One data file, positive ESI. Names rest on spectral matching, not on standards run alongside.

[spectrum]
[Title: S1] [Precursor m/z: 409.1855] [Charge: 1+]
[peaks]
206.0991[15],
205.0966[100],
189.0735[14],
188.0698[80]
Composition C22H25N4O4+; not identified further. Retention 1.0 min.
Annotated peaks: 205.0966 C11H13N2O2+; 188.0698 C11H10NO2+

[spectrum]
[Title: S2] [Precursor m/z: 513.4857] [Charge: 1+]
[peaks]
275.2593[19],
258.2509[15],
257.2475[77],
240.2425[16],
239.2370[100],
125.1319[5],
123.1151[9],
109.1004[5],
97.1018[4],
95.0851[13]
Composition C32H65O4+; not identified further. Retention 7.6 min.
Annotated peaks: 275.2593 C16H35O3+; 257.2475 C16H33O2+; 239.2370 C16H31O+; 125.1319 C9H17+; 123.1151 C9H15+; 109.1004 C8H13+; 97.1018 C7H13+; 95.0851 C7H11+

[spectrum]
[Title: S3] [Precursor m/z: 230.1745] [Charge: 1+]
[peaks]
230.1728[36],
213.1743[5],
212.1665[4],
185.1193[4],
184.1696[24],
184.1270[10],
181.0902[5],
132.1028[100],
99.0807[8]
Ion C12H24NO3+, likely [M+H]+ of C12H23NO3; structure open. Retention 4.2 min.
Annotated peaks: 230.1728 C12H24NO3+ precursor; 212.1665 C12H22NO2+ (H2O lost); 184.1696 C11H22NO+ (CH2O2 lost); 132.1028 C6H14NO2+ (C6H10O lost); 99.0807 C6H11O+

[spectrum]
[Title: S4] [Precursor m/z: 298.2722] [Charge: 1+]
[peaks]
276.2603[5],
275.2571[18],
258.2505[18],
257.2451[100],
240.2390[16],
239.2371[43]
Composition C18H36NO2+; not identified further. Retention 7.7 min.
Annotated peaks: 257.2451 C16H33O2+ (C2H3N lost); 239.2371 C16H31O+ (C2H5NO lost)

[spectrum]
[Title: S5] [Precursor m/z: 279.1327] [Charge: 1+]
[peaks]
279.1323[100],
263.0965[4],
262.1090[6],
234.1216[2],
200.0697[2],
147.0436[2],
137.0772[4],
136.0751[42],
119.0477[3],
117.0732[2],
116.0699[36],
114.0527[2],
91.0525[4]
Formula C14H18N2O4, ion [M+H]+. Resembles tyrosyl-proline (NC(Cc1ccc(O)cc1)C(=O)N1CCCC1C(=O)O) but not peak for peak; possibly an isomer. Retention 0.9 min.
Annotated peaks: 279.1323 C14H19N2O4+ precursor; 262.1090 C14H16NO4+ (NH3 lost); 147.0436 C9H7O2+; 136.0751 C8H10NO+; 119.0477 C8H7O+; 116.0699 C5H10NO2+; 91.0525 C7H7+

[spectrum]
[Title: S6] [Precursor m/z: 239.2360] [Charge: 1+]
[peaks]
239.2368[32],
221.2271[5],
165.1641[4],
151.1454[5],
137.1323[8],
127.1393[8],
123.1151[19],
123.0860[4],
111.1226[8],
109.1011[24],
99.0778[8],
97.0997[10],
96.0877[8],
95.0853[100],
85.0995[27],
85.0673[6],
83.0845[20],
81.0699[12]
Composition C16H31O+; not identified further. Retention 7.7 min.
Annotated peaks: 239.2368 C16H31O+ precursor; 221.2271 C16H29+ (H2O lost); 165.1641 C12H21+ (C4H10O lost); 137.1323 C10H17+; 123.1151 C9H15+; 109.1011 C8H13+; 97.0997 C7H13+; 95.0853 C7H11+; 85.0995 C6H13+; 83.0845 C6H11+; 81.0699 C6H9+

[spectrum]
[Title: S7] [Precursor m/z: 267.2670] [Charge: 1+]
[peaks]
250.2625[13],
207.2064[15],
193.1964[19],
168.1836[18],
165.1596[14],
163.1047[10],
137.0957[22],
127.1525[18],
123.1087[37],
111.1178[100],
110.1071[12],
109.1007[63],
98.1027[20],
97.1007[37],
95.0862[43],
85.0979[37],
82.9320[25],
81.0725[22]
Composition C18H35O+; not identified further. Retention 8.2 min.
Annotated peaks: 193.1964 C14H25+ (C4H10O lost); 111.1178 C8H15+; 109.1007 C8H13+; 97.1007 C7H13+; 95.0862 C7H11+

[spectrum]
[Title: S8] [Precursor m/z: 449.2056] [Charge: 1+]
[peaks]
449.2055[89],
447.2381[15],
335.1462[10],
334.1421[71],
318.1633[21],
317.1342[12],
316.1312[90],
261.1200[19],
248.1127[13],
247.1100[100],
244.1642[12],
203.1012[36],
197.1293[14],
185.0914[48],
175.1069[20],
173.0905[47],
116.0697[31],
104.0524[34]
Ion C18H33N4O7S+, likely [M+H]+ of C18H32N4O7S; structure open. Likely class: Carboxylic acids and derivatives. Retention 2.0 min.
Annotated peaks: 449.2055 C18H33N4O7S+ precursor; 261.1200 C9H17N4O5+; 247.1100 C10H19N2O3S+; 244.1642 C11H22N3O3+; 203.1012 C8H15N2O4+; 197.1293 C10H17N2O2+; 185.0914 C8H13N2O3+; 175.1069 C7H15N2O3+; 173.0905 C7H13N2O3+; 116.0697 C5H10NO2+; 104.0524 C4H10NS+
Candidates for C18H32N4O7S [M+H]+, with the chance of each: CSCCC(NC(=O)C(NC(=O)C(N)C(C)O)C(C)O)C(=O)N1CCCC1C(=O)O: 43%; something else: 57%

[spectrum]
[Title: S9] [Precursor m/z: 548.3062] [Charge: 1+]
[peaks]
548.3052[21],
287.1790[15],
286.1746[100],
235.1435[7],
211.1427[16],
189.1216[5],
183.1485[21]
Composition C27H42N5O7+; not identified further. Retention 2.6 min.
Annotated peaks: 548.3052 C27H42N5O7+ precursor; 235.1435 C13H19N2O2+; 211.1427 C11H19N2O2+; 183.1485 C10H19N2O+

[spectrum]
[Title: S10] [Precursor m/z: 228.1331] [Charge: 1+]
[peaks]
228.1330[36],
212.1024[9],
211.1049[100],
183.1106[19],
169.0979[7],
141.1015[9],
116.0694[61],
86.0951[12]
Ion C10H18N3O3+, likely [M+H]+ of C10H17N3O3; structure open. Retention 1.0 min.
Annotated peaks: 228.1330 C10H18N3O3+ precursor; 212.1024 C9H14N3O3+ (CH4 lost); 211.1049 C10H15N2O3+ (NH3 lost); 183.1106 C9H15N2O2+ (CH3NO lost); 169.0979 C8H13N2O2+ (C2H5NO lost); 141.1015 C7H13N2O+ (C3H5NO2 lost); 116.0694 C5H10NO2+; 86.0951 C5H12N+
Candidates for C10H17N3O3 [M+H]+, with the chance of each: Cordycedipeptide A, CCC(C)C1NC(=O)C(CC(N)=O)NC1=O: 34%; CC(C)CC1NC(=O)C(CC(N)=O)NC1=O: 12%; something else: 54%

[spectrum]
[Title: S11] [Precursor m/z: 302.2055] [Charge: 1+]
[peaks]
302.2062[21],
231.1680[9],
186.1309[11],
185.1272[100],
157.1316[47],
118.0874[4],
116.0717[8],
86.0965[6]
Ion C14H28N3O4+, likely [M+H]+ of C14H27N3O4; structure open. Retention 2.1 min.
Annotated peaks: 302.2062 C14H28N3O4+ precursor; 231.1680 C11H23N2O3+ (C3H5NO lost); 185.1272 C9H17N2O2+; 157.1316 C8H17N2O+; 118.0874 C5H12NO2+; 116.0717 C5H10NO2+; 86.0965 C5H12N+
Candidates for C14H27N3O4 [M+H]+, with the chance of each: Ala-Ile-Val, CCC(C)C(NC(=O)C(C)N)C(=O)NC(C(=O)O)C(C)C: 7%; Ala-Leu-Val, CC(C)CC(NC(=O)C(C)N)C(=O)NC(C(=O)O)C(C)C: 5%; something else: 88%

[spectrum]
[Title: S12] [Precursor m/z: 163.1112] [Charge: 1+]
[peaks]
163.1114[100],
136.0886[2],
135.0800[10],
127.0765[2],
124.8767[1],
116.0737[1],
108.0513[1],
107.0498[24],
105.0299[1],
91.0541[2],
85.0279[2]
Composition C11H15O+; not identified further. Retention 4.1 min.
Annotated peaks: 163.1114 C11H15O+ precursor; 135.0800 C9H11O+ (C2H4 lost); 107.0498 C7H7O+ (C4H8 lost); 91.0541 C7H7+ (C4H8O lost)
Candidates for C11H16O2 [M+H-H2O]+, with the chance of each: 1-(4-ethoxyphenyl)propan-1-ol, CCOc1ccc(C(O)CC)cc1: 18%; something else: 82%

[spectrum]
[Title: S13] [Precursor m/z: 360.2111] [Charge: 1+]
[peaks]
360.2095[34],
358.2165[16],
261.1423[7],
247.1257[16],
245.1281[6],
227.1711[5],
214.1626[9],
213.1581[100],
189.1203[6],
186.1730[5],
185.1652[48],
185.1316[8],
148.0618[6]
Ion C16H30N3O6+, likely [M+H]+ of C16H29N3O6; structure open. Retention 0.9 min.
Annotated peaks: 360.2095 C16H30N3O6+ precursor; 261.1423 C11H21N2O5+ (C5H9NO lost); 247.1257 C10H19N2O5+; 245.1281 C14H17N2O2+; 213.1581 C11H21N2O2+; 185.1652 C10H21N2O+; 185.1316 C14H17+; 148.0618 C5H10NO4+
Candidates for C16H29N3O6 [M+H]+, with the chance of each: Leu-Val-Glu, CC(C)CC(N)C(=O)NC(C(=O)NC(CCC(=O)O)C(=O)O)C(C)C: 7%; Val-Leu-Glu, CC(C)CC(NC(=O)C(N)C(C)C)C(=O)NC(CCC(=O)O)C(=O)O: 5%; something else: 88%

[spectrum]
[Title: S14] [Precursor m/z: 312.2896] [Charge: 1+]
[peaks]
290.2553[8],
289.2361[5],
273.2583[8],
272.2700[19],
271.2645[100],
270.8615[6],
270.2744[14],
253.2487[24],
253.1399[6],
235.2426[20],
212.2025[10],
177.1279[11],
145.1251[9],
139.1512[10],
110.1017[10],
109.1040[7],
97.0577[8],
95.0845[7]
Composition C19H38NO2+; not identified further. Retention 7.9 min.
Annotated peaks: 271.2645 C17H35O2+ (C2H3N lost); 235.2426 C17H31+ (C2H7NO2 lost); 212.2025 C13H26NO+; 95.0845 C7H11+

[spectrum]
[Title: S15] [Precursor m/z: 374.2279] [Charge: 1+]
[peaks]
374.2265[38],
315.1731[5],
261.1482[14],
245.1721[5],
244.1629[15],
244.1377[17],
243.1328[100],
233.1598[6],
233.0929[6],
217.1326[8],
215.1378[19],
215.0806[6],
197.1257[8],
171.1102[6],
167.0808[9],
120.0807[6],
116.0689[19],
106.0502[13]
Ion C17H32N3O6+, likely [M+H]+ of C17H31N3O6; structure open. Retention 2.6 min.
Annotated peaks: 374.2265 C17H32N3O6+ precursor; 261.1482 C16H21O3+; 245.1721 C13H25O4+; 244.1629 C11H22N3O3+; 243.1328 C11H19N2O4+; 215.1378 C10H19N2O3+; 167.0808 C8H11N2O2+; 120.0807 C8H10N+; 116.0689 C5H10NO2+; 106.0502 C3H8NO3+

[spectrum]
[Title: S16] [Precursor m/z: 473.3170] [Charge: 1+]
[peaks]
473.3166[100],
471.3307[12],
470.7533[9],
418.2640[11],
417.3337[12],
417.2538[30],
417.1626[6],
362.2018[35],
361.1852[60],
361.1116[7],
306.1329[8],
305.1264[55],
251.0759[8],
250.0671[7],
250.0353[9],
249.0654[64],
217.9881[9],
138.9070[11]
Ion C29H46O3P+, likely [M+H]+ of C29H45O3P; structure open. Retention 8.5 min.
Annotated peaks: 473.3166 C29H46O3P+ precursor; 417.2538 C25H38O3P+ (C4H8 lost); 305.1264 C17H22O3P+; 249.0654 C13H14O3P+
Candidates for C29H45O3P [M+H]+, with the chance of each: CC(C)(C)c1ccc(OP(C)(=O)Oc2ccc(C(C)(C)C)cc2C(C)(C)C)c(C(C)(C)C)c1: 25%; bis(2,4-ditert-butylphenyl) methyl phosphite, COP(Oc1ccc(C(C)(C)C)cc1C(C)(C)C)Oc1ccc(C(C)(C)C)cc1C(C)(C)C: 14%; Cc1cc(C(C)(C)C)c(OP(O)Oc2ccc(C(C)(C)C)cc2C(C)(C)C)c(C(C)(C)C)c1: 11%; something else: 50%

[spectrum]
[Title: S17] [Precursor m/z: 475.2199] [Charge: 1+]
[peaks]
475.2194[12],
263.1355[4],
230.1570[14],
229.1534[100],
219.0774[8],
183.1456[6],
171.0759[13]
Ion C20H35N4O7S+, likely [M+H]+ of C20H34N4O7S; structure open. Retention 2.7 min.
Annotated peaks: 475.2194 C20H35N4O7S+ precursor; 229.1534 C11H21N2O3+; 171.0759 C7H11N2O3+
Candidates for C20H34N4O7S [M+H]+, with the chance of each: CCC(C)C(NC(=O)C1CCCN1C(=O)C(CCSC)NC(=O)C(N)CC(=O)O)C(=O)O (in silico): 12%; CSCCC(NC(=O)C(N)CC(=O)O)C(=O)N1CCCC1C(=O)NC(CC(C)C)C(=O)O (in silico): 4%; something else: 84%

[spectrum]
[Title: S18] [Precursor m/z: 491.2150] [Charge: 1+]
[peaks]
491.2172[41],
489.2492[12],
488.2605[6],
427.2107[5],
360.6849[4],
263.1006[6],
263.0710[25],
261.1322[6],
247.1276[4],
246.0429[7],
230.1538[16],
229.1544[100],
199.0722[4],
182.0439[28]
Ion C20H35N4O8S+, likely [M+H]+ of C20H34N4O8S; structure open. Retention 1.9 min.
Annotated peaks: 491.2172 C20H35N4O8S+ precursor; 246.0429 C9H12NO5S+; 230.1538 C15H20NO+; 229.1544 C11H21N2O3+; 182.0439 C8H8NO4+
Candidates for C20H34N4O8S [M+H]+, with the chance of each: CC(C)CC(NC(=O)C1CCCN1C(=O)C(CC(=O)O)NC(=O)C(N)CCS(C)=O)C(=O)O (in silico): 6%; CCC(C)C(NC(=O)C1CCCN1C(=O)C(CCS(C)=O)NC(=O)C(N)CC(=O)O)C(=O)O (in silico): 5%; something else: 89%

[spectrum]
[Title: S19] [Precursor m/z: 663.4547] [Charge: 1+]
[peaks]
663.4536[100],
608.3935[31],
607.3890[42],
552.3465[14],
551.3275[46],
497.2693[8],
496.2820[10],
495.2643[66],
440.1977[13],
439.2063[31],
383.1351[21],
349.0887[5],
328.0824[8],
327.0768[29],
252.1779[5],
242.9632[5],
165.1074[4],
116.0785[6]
[M+H]+ of C42H63O4P. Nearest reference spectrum Tris(2,4-di-tert-butylphenyl)phosphate, CC(C)(C)c1ccc(OP(=O)(Oc2ccc(C(C)(C)C)cc2C(C)(C)C)Oc2ccc(C(C)(C)C)cc2C(C)(C)C)c(C(C)(C)C)c1; the fit is partial, so an isomer is as likely. Retention 9.0 min.
Annotated peaks: 663.4536 C42H64O4P+ precursor; 607.3890 C38H56O4P+ (C4H8 lost); 551.3275 C34H48O4P+; 495.2643 C30H40O4P+; 439.2063 C26H32O4P+

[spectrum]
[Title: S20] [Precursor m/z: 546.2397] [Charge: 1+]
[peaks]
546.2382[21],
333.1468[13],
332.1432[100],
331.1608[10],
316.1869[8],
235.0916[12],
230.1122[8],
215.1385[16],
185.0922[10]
Ion C22H36N5O11+, likely [M+H]+ of C22H35N5O11; structure open. Retention 1.2 min.
Annotated peaks: 546.2382 C22H36N5O11+ precursor; 235.0916 C8H15N2O6+; 230.1122 C9H16N3O4+; 215.1385 C10H19N2O3+; 185.0922 C8H13N2O3+
Candidates for C22H35N5O11 [M+H]+, with the chance of each: CC(C)C(NC(=O)C(N)CC(=O)O)C(=O)N1CCCC1C(=O)NC(CO)C(=O)NC(CCC(=O)O)C(=O)O (in silico): 11%; CC(C)C(N)C(=O)NC(CC(=O)O)C(=O)N1CCCC1C(=O)NC(CO)C(=O)NC(CCC(=O)O)C(=O)O (in silico): 4%; something else: 85%

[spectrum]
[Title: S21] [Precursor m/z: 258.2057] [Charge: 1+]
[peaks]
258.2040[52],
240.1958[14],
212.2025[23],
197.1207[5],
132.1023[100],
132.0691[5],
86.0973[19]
Ion C14H28NO3+, likely [M+H]+ of C14H27NO3; structure open. Retention 5.0 min.
Annotated peaks: 258.2040 C14H28NO3+ precursor; 240.1958 C14H26NO2+ (H2O lost); 212.2025 C13H26NO+ (CH2O2 lost); 132.1023 C6H14NO2+; 86.0973 C5H12N+
Candidates for C14H27NO3 [M+H]+, with the chance of each: Leu-C8:0, CCCCCCCC(=O)NC(CC(C)C)C(=O)O: 14%; 3-methyl-2-(octanoylamino)pentanoic acid, CCCCCCCC(=O)NC(C(=O)O)C(C)CC (in silico): 6%; something else: 80%

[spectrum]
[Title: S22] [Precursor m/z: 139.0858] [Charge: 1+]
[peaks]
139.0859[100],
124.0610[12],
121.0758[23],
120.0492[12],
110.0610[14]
Ion C7H11N2O+, likely [M+H]+ of C7H10N2O; structure open. Retention 4.8 min.
Annotated peaks: 139.0859 C7H11N2O+ precursor; 121.0758 C7H9N2+ (H2O lost); 110.0610 C6H8NO+ (CH3N lost)
Candidates for C7H10N2O [M+H]+, with the chance of each: 2,3,3a,4-tetrahydro-1H-indazol-6-ol, OC1=CCC2CNNC2=C1: 8%; 2,4-diamino-6-methylphenol, Cc1cc(N)cc(N)c1O: 3%; something else: 89%

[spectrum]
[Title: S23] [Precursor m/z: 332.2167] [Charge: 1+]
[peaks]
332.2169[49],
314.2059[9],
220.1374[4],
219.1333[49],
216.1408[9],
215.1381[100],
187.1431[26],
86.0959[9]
Ion C15H30N3O5+, likely [M+H]+ of C15H29N3O5; structure open. Retention 2.2 min.
Annotated peaks: 332.2169 C15H30N3O5+ precursor; 314.2059 C15H28N3O4+ (H2O lost); 219.1333 C9H19N2O4+; 215.1381 C10H19N2O3+; 187.1431 C9H19N2O2+; 86.0959 C5H12N+
Candidates for C15H29N3O5 [M+H]+, with the chance of each: Leu-Thr-Val, CC(C)CC(N)C(=O)NC(C(=O)NC(C(=O)O)C(C)C)C(C)O: 18%; Ile-Thr-Val, CCC(C)C(N)C(=O)NC(C(=O)NC(C(=O)O)C(C)C)C(C)O: 9%; something else: 73%

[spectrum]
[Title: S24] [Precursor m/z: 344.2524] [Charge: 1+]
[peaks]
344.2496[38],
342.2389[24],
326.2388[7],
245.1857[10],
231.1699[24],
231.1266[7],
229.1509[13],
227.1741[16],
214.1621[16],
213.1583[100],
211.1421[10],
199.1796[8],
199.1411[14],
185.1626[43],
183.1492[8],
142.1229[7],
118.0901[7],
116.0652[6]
Ion C17H34N3O4+, likely [M+H]+ of C17H33N3O4; structure open. Likely class: Polypeptides. Retention 2.7 min.
Annotated peaks: 245.1857 C12H25N2O3+ (C5H9NO lost); 231.1699 C11H23N2O3+; 227.1741 C12H23N2O2+; 213.1583 C11H21N2O2+; 211.1421 C11H19N2O2+; 199.1796 C11H23N2O+; 185.1626 C10H21N2O+; 183.1492 C10H19N2O+; 142.1229 C8H16NO+

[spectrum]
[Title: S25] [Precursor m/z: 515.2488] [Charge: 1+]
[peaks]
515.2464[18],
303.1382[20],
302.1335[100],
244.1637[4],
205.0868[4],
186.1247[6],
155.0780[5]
Ion C21H35N6O9+, likely [M+H]+ of C21H34N6O9; structure open. Retention 1.1 min.
Annotated peaks: 515.2464 C21H35N6O9+ precursor; 244.1637 C11H22N3O3+; 205.0868 C12H13O3+
Candidates for C21H34N6O9 [M+H]+, with the chance of each: CC(C)C(NC(=O)C(N)CC(N)=O)C(=O)N1CCCC1C(=O)NCC(=O)NC(CCC(=O)O)C(=O)O (in silico): 13%; something else: 87%

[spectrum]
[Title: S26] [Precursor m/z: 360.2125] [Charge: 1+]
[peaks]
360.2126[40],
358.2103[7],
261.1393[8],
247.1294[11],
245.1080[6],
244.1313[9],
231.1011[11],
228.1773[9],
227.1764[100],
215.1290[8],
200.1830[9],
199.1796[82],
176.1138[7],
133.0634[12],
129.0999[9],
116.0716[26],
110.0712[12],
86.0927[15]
Ion C16H30N3O6+, likely [M+H]+ of C16H29N3O6; structure open. Retention 1.7 min.
Annotated peaks: 360.2126 C16H30N3O6+ precursor; 247.1294 C10H19N2O5+; 231.1011 C14H15O3+; 227.1764 C12H23N2O2+; 215.1290 C11H19O4+; 199.1796 C11H23N2O+; 116.0716 C5H10NO2+; 110.0712 C5H8N3+
Candidates for C16H29N3O6 [M+H]+, with the chance of each: Leu-Leu-Asp, CC(C)CC(N)C(=O)NC(CC(C)C)C(=O)NC(CC(=O)O)C(=O)O: 11%; Ile-Ile-Asp, CCC(C)C(N)C(=O)NC(C(=O)NC(CC(=O)O)C(=O)O)C(C)CC: 10%; Leu-Ile-Asp, CCC(C)C(NC(=O)C(N)CC(C)C)C(=O)NC(CC(=O)O)C(=O)O: 10%; Ile-Leu-Asp, CCC(C)C(N)C(=O)NC(CC(C)C)C(=O)NC(CC(=O)O)C(=O)O: 10%; something else: 59%

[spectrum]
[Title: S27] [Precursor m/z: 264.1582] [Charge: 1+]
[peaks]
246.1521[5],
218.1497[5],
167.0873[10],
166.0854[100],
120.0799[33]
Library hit: Phe-C6:0; C15H21NO3; [M+H]+; OC(=O)C(Cc1ccccc1)NC(=O)CCCCC. Retention 4.3 min.
Annotated peaks: 166.0854 C9H12NO2+ (C6H10O lost); 120.0799 C8H10N+ phenylalanine immonium

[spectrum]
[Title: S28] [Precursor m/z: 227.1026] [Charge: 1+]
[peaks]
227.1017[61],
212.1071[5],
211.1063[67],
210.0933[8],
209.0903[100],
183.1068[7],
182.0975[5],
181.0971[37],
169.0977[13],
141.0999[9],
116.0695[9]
Best ion formula, uncertain: C10H15N2O4+. Possibly formed in the source. Retention 0.8 min.
Annotated peaks: 227.1017 C10H15N2O4+ precursor; 209.0903 C10H13N2O3+ (H2O lost); 181.0971 C9H13N2O2+ (CH2O2 lost); 169.0977 C8H13N2O2+ (C2H2O2 lost); 116.0695 C5H10NO2+

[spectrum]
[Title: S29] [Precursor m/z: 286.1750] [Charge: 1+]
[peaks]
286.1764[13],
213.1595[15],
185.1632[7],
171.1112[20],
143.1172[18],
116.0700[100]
Ion C13H24N3O4+, likely [M+H]+ of C13H23N3O4; structure open. Retention 0.9 min.
Annotated peaks: 286.1764 C13H24N3O4+ precursor; 213.1595 C11H21N2O2+ (C2H3NO2 lost); 185.1632 C10H21N2O+; 171.1112 C8H15N2O2+; 143.1172 C7H15N2O+; 116.0700 C5H10NO2+
Candidates for C13H23N3O4 [M+H]+, with the chance of each: Ala-Val-Pro, CC(N)C(=O)NC(C(=O)N1CCCC1C(=O)O)C(C)C: 5%; CC(C)CC(N)C(=O)NCC(=O)N1CCCC1C(=O)O: 5%; Gly-Leu-Pro, CC(C)CC(NC(=O)CN)C(=O)N1CCCC1C(=O)O: 4%; something else: 86%

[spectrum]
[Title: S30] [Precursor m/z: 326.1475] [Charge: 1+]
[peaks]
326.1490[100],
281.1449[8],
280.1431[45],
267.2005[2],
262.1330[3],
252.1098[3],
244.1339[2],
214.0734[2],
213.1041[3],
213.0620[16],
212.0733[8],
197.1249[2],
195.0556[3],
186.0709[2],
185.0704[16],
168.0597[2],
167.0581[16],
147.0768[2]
Ion C18H20N3O3+, likely [M+H]+ of C18H19N3O3; structure open. Retention 5.3 min.
Annotated peaks: 326.1490 C18H20N3O3+ precursor; 280.1431 C17H18N3O+ (CH2O2 lost); 262.1330 C17H16N3+ (CH2O2 + H2O lost); 252.1098 C15H14N3O+ (C3H6O2 lost); 244.1339 C15H18NO2+ (C3H2N2O lost); 213.1041 C13H13N2O+; 195.0556 C12H7N2O+; 185.0704 C11H9N2O+; 147.0768 C5H11N2O3+
Candidates for C18H19N3O3 [M+H]+, with the chance of each: CC(C)CC(NC(=O)c1cc2c(cn1)[nH]c1ccccc12)C(=O)O: 51%; CCC(C)C(NC(=O)c1cc2c(cn1)[nH]c1ccccc12)C(=O)O: 7%; something else: 42%

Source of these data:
Species: Staphylococcus epidermidis
Mass spectrometer: maXis
Setting: healthy human skin isolate
Extract: methanol
Material: bacterial culture supernatant extract
Medium: Tryptic Soy Broth
Dataset: Staphylococcus healthy skin isolates
